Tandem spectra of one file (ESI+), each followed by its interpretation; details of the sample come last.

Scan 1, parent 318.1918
m/z 55.0184 intensidad 15 <C3H3O+>
m/z 80.9480 intensidad 12
m/z 82.9451 intensidad 6
m/z 90.9769 intensidad 4
m/z 113.0599 intensidad 100 <C6H9O2+>
m/z 114.0633 intensidad 5
What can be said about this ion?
Likely formula C15H24O6 ([M+NH4]+, ion C15H28NO6+). Confidence 0.98. Retention time: 453 s.
Candidates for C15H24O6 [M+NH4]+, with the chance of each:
- 2-[2-(2-prop-2-enoyloxypropoxy)propoxy]propyl prop-2-enoate, C=CC(=O)OCC(C)OCC(C)OCC(C)OC(=O)C=C: 0.40
- C=CC(=O)OCC(C)OCC(C)OC(C)COC(=O)C=C: 0.13
- C=CC(=O)OC(C)COCC(C)OCC(C)OC(=O)C=C: 0.08
- C=CC(=O)OCC(C)OC(C)COCC(C)OC(=O)C=C: 0.03
- 3-[3-(3-prop-2-enoyloxypropoxy)propoxy]propyl prop-2-enoate, C=CC(=O)OCCCOCCCOCCCOC(=O)C=C: 0.03
- something else: 0.33

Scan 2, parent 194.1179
m/z 58.0657 intensidad 16 <C3H8N+ loss of C8H8O2>
m/z 59.0494 intensidad 2 <C3H7O+ loss of C8H9NO>
m/z 81.0697 intensidad 2
m/z 86.0601 intensidad 2 <C4H8NO+ loss of C7H8O>
m/z 87.0442 intensidad 23 <C4H7O2+ loss of C7H9N>
m/z 89.0598 intensidad 21
m/z 93.0696 intensidad 3 <C7H9+ loss of C4H7NO2>
m/z 133.0861 intensidad 3
m/z 135.0443 intensidad 52 <C8H7O2+ loss of C3H9N>
m/z 135.0924 intensidad 4
m/z 135.1165 intensidad 10 <C10H15+ loss of CHNO2>
m/z 136.0480 intensidad 4
m/z 136.0867 intensidad 8
m/z 138.0662 intensidad 2
m/z 149.0592 intensidad 4 <C9H9O2+ loss of C2H7N>
m/z 153.0637 intensidad 4
m/z 194.1172 intensidad 100 <precursor>
What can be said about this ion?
Ion formula C11H16NO2+; adduct and structure open. Confidence 1.00. Retention time: 454 s.
Candidates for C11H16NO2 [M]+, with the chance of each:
- (4-carboxyphenyl)methyl-trimethylazanium, C[N+](C)(C)Cc1ccc(C(=O)O)cc1: 0.15
- something else: 0.85

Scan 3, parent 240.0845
m/z 73.0288 intensidad 4
m/z 86.0603 intensidad 5 <C4H8NO+ loss of C5H7NaO4>
m/z 87.0443 intensidad 74 <C4H7O2+ loss of C5H8NNaO3>
m/z 158.0815 intensidad 26 <C7H12NO3+ loss of C2H3NaO2>
m/z 172.0972 intensidad 100 <C8H14NO3+ loss of CHNaO2>
m/z 173.1010 intensidad 8
m/z 240.0845 intensidad 11 <precursor>
What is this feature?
Ion formula C9H15NNaO5+; adduct and structure open. Another ion of the same compound would help confirm this. Confidence 0.96. Retention time: 457 s.

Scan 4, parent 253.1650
m/z 55.0547 intensidad 7 <C4H7+ loss of C7H18O6>
m/z 57.0341 intensidad 9 <C3H5O+ loss of C8H20O5>
m/z 57.0704 intensidad 8 <C4H9+ loss of C7H16O6>
m/z 59.0498 intensidad 36 <C3H7O+ loss of C8H18O5>
m/z 69.0340 intensidad 8 <C4H5O+ loss of C7H20O5>
m/z 71.0496 intensidad 58 <C4H7O+ loss of C7H18O5>
m/z 71.0856 intensidad 5 <C5H11+ loss of C6H14O6>
m/z 83.0494 intensidad 100 <C5H7O+ loss of C6H18O5>
m/z 84.9599 intensidad 7
m/z 85.0651 intensidad 8 <C5H9O+ loss of C6H16O5>
m/z 87.0444 intensidad 39 <C4H7O2+ loss of C7H18O4>
m/z 90.9766 intensidad 23
m/z 95.0853 intensidad 6 <C7H11+ loss of C4H14O6>
m/z 99.0442 intensidad 10 <C5H7O2+ loss of C6H18O4>
m/z 101.0602 intensidad 43 <C5H9O2+ loss of C6H16O4>
m/z 111.0813 intensidad 6 <C7H11O+ loss of C4H14O5>
m/z 127.0760 intensidad 9 <C7H11O2+ loss of C4H14O4>
m/z 129.0912 intensidad 10 <C7H13O2+ loss of C4H12O4>
m/z 141.0916 intensidad 9 <C8H13O2+ loss of C3H12O4>
m/z 159.1021 intensidad 11 <C8H15O3+ loss of C3H10O3>
m/z 200.9177 intensidad 6
m/z 208.9834 intensidad 5
Identity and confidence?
Likely formula C11H24O6 ([M+H]+, ion C11H25O6+). Confidence 0.91. Retention time: 483 s.
Candidates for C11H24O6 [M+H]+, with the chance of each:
- CC(O)COCC(CO)(CO)COCC(C)O (in silico): 0.15
- something else: 0.85

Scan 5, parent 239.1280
m/z 57.0340 intensidad 4
m/z 59.0497 intensidad 55 <C3H7O+ loss of C10H12O3>
m/z 84.9598 intensidad 10
m/z 87.0443 intensidad 7 <C4H7O2+ loss of C9H12O2>
m/z 89.0599 intensidad 15 <C4H9O2+ loss of C9H10O2>
m/z 105.0337 intensidad 100 <C7H5O+ loss of C6H14O3>
m/z 106.0370 intensidad 8
m/z 133.0864 intensidad 4
m/z 163.0756 intensidad 94 <C10H11O2+ loss of C3H8O2>
m/z 164.0788 intensidad 11
What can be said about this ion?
Likely formula C13H18O4 ([M+H]+, ion C13H19O4+). Confidence 0.97. Retention time: 484 s.
Candidates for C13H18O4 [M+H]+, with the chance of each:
- 2-[2-(2-methoxyethoxy)ethoxy]-1-phenylethanone, COCCOCCOCC(=O)c1ccccc1: 0.14
- 1-(2-hydroxypropoxy)propan-2-yl benzoate, CC(O)COCC(C)OC(=O)c1ccccc1: 0.09
- something else: 0.77

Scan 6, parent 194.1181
m/z 58.0657 intensidad 18 <C3H8N+ loss of C8H8O2>
m/z 59.0497 intensidad 13 <C3H7O+ loss of C8H9NO>
m/z 83.0495 intensidad 2 <C5H7O+ loss of C6H9NO>
m/z 89.0600 intensidad 5
m/z 107.0493 intensidad 2 <C7H7O+ loss of C4H9NO>
m/z 135.0443 intensidad 49 <C8H7O2+ loss of C3H9N>
m/z 136.0477 intensidad 4
m/z 138.0665 intensidad 18
m/z 141.9708 intensidad 4
m/z 142.9787 intensidad 4
m/z 170.9736 intensidad 8
m/z 188.9254 intensidad 2
m/z 194.1180 intensidad 100 <precursor>
Annotation?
Likely formula C11H15NO2 ([M+H]+, ion C11H16NO2+). Confidence 0.90. Retention time: 486 s.
Candidates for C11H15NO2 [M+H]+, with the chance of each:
- Butyl 4-aminobenzoate, CCCCOC(=O)c1ccc(N)cc1: 0.26
- 1,3-Benzodioxolylbutanamine, CCC(N)Cc1ccc2c(c1)OCO2: 0.04
- CNC(C)Cc1cccc(C(=O)O)c1 (in silico): 0.04
- something else: 0.66

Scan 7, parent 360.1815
m/z 65.0908 intensidad 3
m/z 90.9768 intensidad 4
m/z 105.0336 intensidad 38 <C7H5O+>
m/z 129.0186 intensidad 27 <C5H5O4+>
m/z 149.0603 intensidad 6 <C9H9O2+>
m/z 163.0757 intensidad 100 <C10H11O2+ loss of C10H15NO3>
m/z 164.0787 intensidad 7
m/z 177.0886 intensidad 35
m/z 185.0810 intensidad 15 <C9H13O4+ loss of C11H13NO>
m/z 186.9220 intensidad 4
m/z 194.1976 intensidad 3
m/z 207.0996 intensidad 8
m/z 232.9281 intensidad 16
m/z 250.9377 intensidad 6
Identity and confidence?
Likely formula C20H22O5 ([M+NH4]+, ion C20H26NO5+). Confidence 0.91. Retention time: 487 s.
Candidates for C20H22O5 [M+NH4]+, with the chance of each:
- Di(propylene glycol) dibenzoate, CC(COCC(C)OC(=O)c1ccccc1)OC(=O)c1ccccc1: 0.30
- 2-(2-benzoyloxypropoxy)propyl benzoate, CC(COC(=O)c1ccccc1)OCC(C)OC(=O)c1ccccc1: 0.14
- 3-(3-benzoyloxypropoxy)propyl benzoate, O=C(OCCCOCCCOC(=O)c1ccccc1)c1ccccc1: 0.08
- 2-(1-benzoyloxypropan-2-yloxy)propyl benzoate, CC(COC(=O)c1ccccc1)OC(C)COC(=O)c1ccccc1: 0.07
- something else: 0.41

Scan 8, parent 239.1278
m/z 57.0340 intensidad 6 <C3H5O+ loss of C10H14O3>
m/z 59.0497 intensidad 49 <C3H7O+ loss of C10H12O3>
m/z 81.0700 intensidad 3
m/z 87.0441 intensidad 7 <C4H7O2+ loss of C9H12O2>
m/z 89.0601 intensidad 14 <C4H9O2+ loss of C9H10O2>
m/z 105.0337 intensidad 93 <C7H5O+ loss of C6H14O3>
m/z 106.0371 intensidad 8
m/z 115.0756 intensidad 3
m/z 133.0859 intensidad 3
m/z 163.0757 intensidad 100 <C10H11O2+ loss of C3H8O2>
m/z 164.0790 intensidad 10
m/z 239.1273 intensidad 4 <precursor>
Annotation?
Likely formula C13H18O4 ([M+H]+, ion C13H19O4+). Confidence 0.97. Retention time: 494 s.
Candidates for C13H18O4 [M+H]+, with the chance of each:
- 2-[2-(2-methoxyethoxy)ethoxy]-1-phenylethanone, COCCOCCOCC(=O)c1ccccc1: 0.14
- 1-(2-hydroxypropoxy)propan-2-yl benzoate, CC(O)COCC(C)OC(=O)c1ccccc1: 0.09
- something else: 0.77

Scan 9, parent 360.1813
m/z 105.0336 intensidad 48 <C7H5O+>
m/z 129.0184 intensidad 51 <C5H5O4+>
m/z 148.0261 intensidad 4
m/z 149.0602 intensidad 7 <C9H9O2+>
m/z 159.0560 intensidad 5
m/z 163.0757 intensidad 100 <C10H11O2+ loss of C10H15NO3>
m/z 177.0887 intensidad 39
m/z 185.0817 intensidad 20 <C9H13O4+ loss of C11H13NO>
m/z 188.0968 intensidad 5
m/z 250.9397 intensidad 8
What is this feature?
Likely formula C20H22O5 ([M+NH4]+, ion C20H26NO5+). Class: Benzene and substituted derivatives. Confidence 0.91. Retention time: 497 s.
Candidates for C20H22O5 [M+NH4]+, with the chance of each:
- Di(propylene glycol) dibenzoate, CC(COCC(C)OC(=O)c1ccccc1)OC(=O)c1ccccc1: 0.30
- 2-(2-benzoyloxypropoxy)propyl benzoate, CC(COC(=O)c1ccccc1)OCC(C)OC(=O)c1ccccc1: 0.14
- 3-(3-benzoyloxypropoxy)propyl benzoate, O=C(OCCCOCCCOC(=O)c1ccccc1)c1ccccc1: 0.08
- 2-(1-benzoyloxypropan-2-yloxy)propyl benzoate, CC(COC(=O)c1ccccc1)OC(C)COC(=O)c1ccccc1: 0.07
- something else: 0.41

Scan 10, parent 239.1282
m/z 57.0340 intensidad 4
m/z 59.0497 intensidad 52 <C3H7O+ loss of C10H12O3>
m/z 81.0702 intensidad 3
m/z 84.9599 intensidad 8
m/z 87.0442 intensidad 4 <C4H7O2+ loss of C9H12O2>
m/z 89.0599 intensidad 13 <C4H9O2+ loss of C9H10O2>
m/z 95.0853 intensidad 3
m/z 105.0337 intensidad 100 <C7H5O+ loss of C6H14O3>
m/z 106.0369 intensidad 4
m/z 133.0859 intensidad 4
m/z 163.0756 intensidad 94 <C10H11O2+ loss of C3H8O2>
m/z 164.0789 intensidad 10
What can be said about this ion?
Likely formula C13H18O4 ([M+H]+, ion C13H19O4+). Confidence 0.97. Retention time: 504 s.
Candidates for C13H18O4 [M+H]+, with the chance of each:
- 2-[2-(2-methoxyethoxy)ethoxy]-1-phenylethanone, COCCOCCOCC(=O)c1ccccc1: 0.14
- 1-(2-hydroxypropoxy)propan-2-yl benzoate, CC(O)COCC(C)OC(=O)c1ccccc1: 0.09
- something else: 0.77

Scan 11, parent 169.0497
m/z 81.0701 intensidad 21 <C6H9+ loss of C2O4>
m/z 84.9600 intensidad 19
m/z 95.0494 intensidad 12 <C6H7O+ loss of C2H2O3>
m/z 95.0854 intensidad 16
m/z 109.0287 intensidad 46 <C6H5O2+ loss of C2H4O2>
m/z 109.0649 intensidad 19
m/z 110.0602 intensidad 37
m/z 111.0441 intensidad 22 <C6H7O2+ loss of C2H2O2>
m/z 116.9665 intensidad 22
m/z 123.0441 intensidad 19 <C7H7O2+ loss of CH2O2>
m/z 123.0804 intensidad 17
m/z 126.0315 intensidad 23 <C6H6O3+•>
m/z 126.0552 intensidad 12
m/z 128.0707 intensidad 11
m/z 139.9825 intensidad 12
m/z 140.0708 intensidad 28
m/z 141.0548 intensidad 100 <C7H9O3+ loss of CO>
m/z 142.0585 intensidad 10
m/z 146.9821 intensidad 12
m/z 151.0753 intensidad 8
m/z 154.0264 intensidad 10 <C7H6O4+•>
m/z 169.0498 intensidad 62 <precursor>
What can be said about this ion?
Ion formula C8H9O4+; adduct and structure open. Confidence 1.00. Retention time: 507 s.

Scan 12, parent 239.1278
m/z 57.0341 intensidad 4
m/z 59.0497 intensidad 53 <C3H7O+ loss of C10H12O3>
m/z 84.9600 intensidad 5
m/z 87.0444 intensidad 4
m/z 89.0602 intensidad 16 <C4H9O2+ loss of C9H10O2>
m/z 105.0337 intensidad 100 <C7H5O+ loss of C6H14O3>
m/z 106.0372 intensidad 4
m/z 117.0910 intensidad 3
m/z 126.9725 intensidad 4
m/z 133.0859 intensidad 4 <C6H13O3+ loss of C7H6O>
m/z 163.0756 intensidad 100 <C10H11O2+ loss of C3H8O2>
m/z 164.0793 intensidad 13
m/z 195.1230 intensidad 4
Identity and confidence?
Likely formula C13H18O4 ([M+H]+, ion C13H19O4+). Confidence 0.97. Retention time: 514 s.
Candidates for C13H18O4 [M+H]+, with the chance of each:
- 2-[2-(2-methoxyethoxy)ethoxy]-1-phenylethanone, COCCOCCOCC(=O)c1ccccc1: 0.14
- 1-(2-hydroxypropoxy)propan-2-yl benzoate, CC(O)COCC(C)OC(=O)c1ccccc1: 0.09
- something else: 0.77

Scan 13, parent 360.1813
m/z 61.0854 intensidad 5
m/z 105.0335 intensidad 45 <C7H5O+>
m/z 129.0185 intensidad 53 <C5H5O4+>
m/z 149.0596 intensidad 12 <C9H9O2+>
m/z 163.0758 intensidad 100 <C10H11O2+ loss of C10H15NO3>
m/z 177.0893 intensidad 49
m/z 185.0810 intensidad 13 <C9H13O4+ loss of C11H13NO>
m/z 207.0999 intensidad 15
m/z 232.9282 intensidad 8
Best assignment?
Likely formula C20H22O5 ([M+NH4]+, ion C20H26NO5+). Confidence 0.91. Retention time: 518 s.
Candidates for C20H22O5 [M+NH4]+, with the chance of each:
- Di(propylene glycol) dibenzoate, CC(COCC(C)OC(=O)c1ccccc1)OC(=O)c1ccccc1: 0.30
- 2-(2-benzoyloxypropoxy)propyl benzoate, CC(COC(=O)c1ccccc1)OCC(C)OC(=O)c1ccccc1: 0.14
- 3-(3-benzoyloxypropoxy)propyl benzoate, O=C(OCCCOCCCOC(=O)c1ccccc1)c1ccccc1: 0.08
- 2-(1-benzoyloxypropan-2-yloxy)propyl benzoate, CC(COC(=O)c1ccccc1)OC(C)COC(=O)c1ccccc1: 0.07
- something else: 0.41

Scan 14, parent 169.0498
m/z 81.0701 intensidad 21 <C6H9+ loss of C2O4>
m/z 84.9600 intensidad 26
m/z 95.0496 intensidad 10 <C6H7O+ loss of C2H2O3>
m/z 95.0854 intensidad 18
m/z 109.0287 intensidad 45 <C6H5O2+ loss of C2H4O2>
m/z 109.0650 intensidad 12
m/z 110.0602 intensidad 31
m/z 111.0442 intensidad 21 <C6H7O2+ loss of C2H2O2>
m/z 116.9663 intensidad 26
m/z 122.0602 intensidad 10
m/z 123.0443 intensidad 23 <C7H7O2+ loss of CH2O2>
m/z 123.0809 intensidad 18
m/z 123.1170 intensidad 10
m/z 125.0600 intensidad 11 <C7H9O2+ loss of CO2>
m/z 126.0314 intensidad 19 <C6H6O3+•>
m/z 126.0551 intensidad 11
m/z 128.0708 intensidad 12
m/z 139.9825 intensidad 14
m/z 140.0706 intensidad 34
m/z 141.0549 intensidad 100 <C7H9O3+ loss of CO>
m/z 146.9822 intensidad 11
m/z 169.0498 intensidad 65 <precursor>
What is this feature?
Ion formula C8H9O4+; adduct and structure open. Confidence 0.99. Retention time: 523 s.
Candidates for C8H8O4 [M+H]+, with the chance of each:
- COC1=C(O)C=CC2(C=O)OC12: 0.05
- (2,5-dihydroxy-4-methylphenyl) formate, Cc1cc(O)c(OC=O)cc1O: 0.03
- 2-hydroxy-5-methoxy-3-methylcyclohexa-2,5-diene-1,4-dione, COC1=CC(=O)C(O)=C(C)C1=O: 0.03
- something else: 0.89

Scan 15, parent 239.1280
m/z 57.0340 intensidad 4
m/z 59.0497 intensidad 55 <C3H7O+ loss of C10H12O3>
m/z 87.0444 intensidad 5 <C4H7O2+ loss of C9H12O2>
m/z 89.0600 intensidad 21 <C4H9O2+ loss of C9H10O2>
m/z 105.0337 intensidad 100 <C7H5O+ loss of C6H14O3>
m/z 106.0367 intensidad 8
m/z 117.0908 intensidad 4
m/z 133.0858 intensidad 9 <C6H13O3+ loss of C7H6O>
m/z 163.0758 intensidad 92 <C10H11O2+ loss of C3H8O2>
m/z 164.0786 intensidad 11
m/z 195.1219 intensidad 3
m/z 200.9190 intensidad 4
m/z 239.1253 intensidad 4 <precursor>
What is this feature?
Likely formula C13H18O4 ([M+H]+, ion C13H19O4+). Confidence 0.97. Retention time: 525 s.
Candidates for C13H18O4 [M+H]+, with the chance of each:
- 2-[2-(2-methoxyethoxy)ethoxy]-1-phenylethanone, COCCOCCOCC(=O)c1ccccc1: 0.14
- 1-(2-hydroxypropoxy)propan-2-yl benzoate, CC(O)COCC(C)OC(=O)c1ccccc1: 0.09
- something else: 0.77

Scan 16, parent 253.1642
m/z 57.0340 intensidad 6 <C3H5O+ loss of C8H20O5>
m/z 57.0706 intensidad 7 <C4H9+ loss of C7H16O6>
m/z 59.0498 intensidad 32 <C3H7O+ loss of C8H18O5>
m/z 71.0495 intensidad 44 <C4H7O+ loss of C7H18O5>
m/z 83.0495 intensidad 100 <C5H7O+ loss of C6H18O5>
m/z 84.9603 intensidad 5
m/z 85.0651 intensidad 4 <C5H9O+ loss of C6H16O5>
m/z 87.0442 intensidad 32 <C4H7O2+ loss of C7H18O4>
m/z 90.9769 intensidad 5
m/z 99.0443 intensidad 9 <C5H7O2+ loss of C6H18O4>
m/z 101.0600 intensidad 18 <C5H9O2+ loss of C6H16O4>
m/z 127.0755 intensidad 7 <C7H11O2+ loss of C4H14O4>
m/z 129.0915 intensidad 7 <C7H13O2+ loss of C4H12O4>
m/z 141.0916 intensidad 7 <C8H13O2+ loss of C3H12O4>
m/z 159.1031 intensidad 4
m/z 197.1183 intensidad 5
m/z 228.9150 intensidad 6
Which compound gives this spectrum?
Likely formula C11H24O6 ([M+H]+, ion C11H25O6+). Confidence 0.92. Retention time: 525 s.
Candidates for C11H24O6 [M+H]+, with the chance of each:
- CC(O)COCC(CO)(CO)COCC(C)O (in silico): 0.15
- something else: 0.85

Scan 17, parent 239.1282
m/z 57.0341 intensidad 3
m/z 59.0497 intensidad 54 <C3H7O+ loss of C10H12O3>
m/z 87.0440 intensidad 8 <C4H7O2+ loss of C9H12O2>
m/z 89.0599 intensidad 21 <C4H9O2+ loss of C9H10O2>
m/z 105.0337 intensidad 100 <C7H5O+ loss of C6H14O3>
m/z 106.0372 intensidad 4
m/z 117.0913 intensidad 4 <C6H13O2+ loss of C7H6O2>
m/z 133.0860 intensidad 10 <C6H13O3+ loss of C7H6O>
m/z 163.0757 intensidad 85 <C10H11O2+ loss of C3H8O2>
m/z 164.0793 intensidad 13
m/z 195.1232 intensidad 4
Which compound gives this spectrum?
Likely formula C13H18O4 ([M+H]+, ion C13H19O4+). Confidence 0.97. Retention time: 535 s.
Candidates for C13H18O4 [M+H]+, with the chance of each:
- 2-[2-(2-methoxyethoxy)ethoxy]-1-phenylethanone, COCCOCCOCC(=O)c1ccccc1: 0.14
- 1-(2-hydroxypropoxy)propan-2-yl benzoate, CC(O)COCC(C)OC(=O)c1ccccc1: 0.09
- something else: 0.77

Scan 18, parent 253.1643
m/z 55.0549 intensidad 4
m/z 57.0340 intensidad 5 <C3H5O+ loss of C8H20O5>
m/z 57.0706 intensidad 8 <C4H9+ loss of C7H16O6>
m/z 59.0498 intensidad 22 <C3H7O+ loss of C8H18O5>
m/z 69.0341 intensidad 6 <C4H5O+ loss of C7H20O5>
m/z 71.0495 intensidad 44 <C4H7O+ loss of C7H18O5>
m/z 81.0701 intensidad 4
m/z 83.0494 intensidad 100 <C5H7O+ loss of C6H18O5>
m/z 84.0525 intensidad 4
m/z 85.0655 intensidad 5 <C5H9O+ loss of C6H16O5>
m/z 87.0443 intensidad 35 <C4H7O2+ loss of C7H18O4>
m/z 90.9770 intensidad 4
m/z 99.0441 intensidad 8 <C5H7O2+ loss of C6H18O4>
m/z 101.0599 intensidad 25 <C5H9O2+ loss of C6H16O4>
m/z 106.0358 intensidad 3
m/z 129.0913 intensidad 6 <C7H13O2+ loss of C4H12O4>
m/z 133.1016 intensidad 4 <C10H13+ loss of CH12O6>
m/z 141.0914 intensidad 5 <C8H13O2+ loss of C3H12O4>
m/z 159.1020 intensidad 15 <C8H15O3+ loss of C3H10O3>
m/z 172.0975 intensidad 5
Which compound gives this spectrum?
Likely formula C11H24O6 ([M+H]+, ion C11H25O6+). Confidence 0.92. Retention time: 536 s.
Candidates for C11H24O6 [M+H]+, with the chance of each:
- CC(O)COCC(CO)(CO)COCC(C)O (in silico): 0.15
- something else: 0.85

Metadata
Source: Homo sapiens
Acquired on: Q Exactive
Method: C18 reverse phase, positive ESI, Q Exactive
Material: arm skin swab
Extract: ethanol-water (9:1)
Time: day 2
Repository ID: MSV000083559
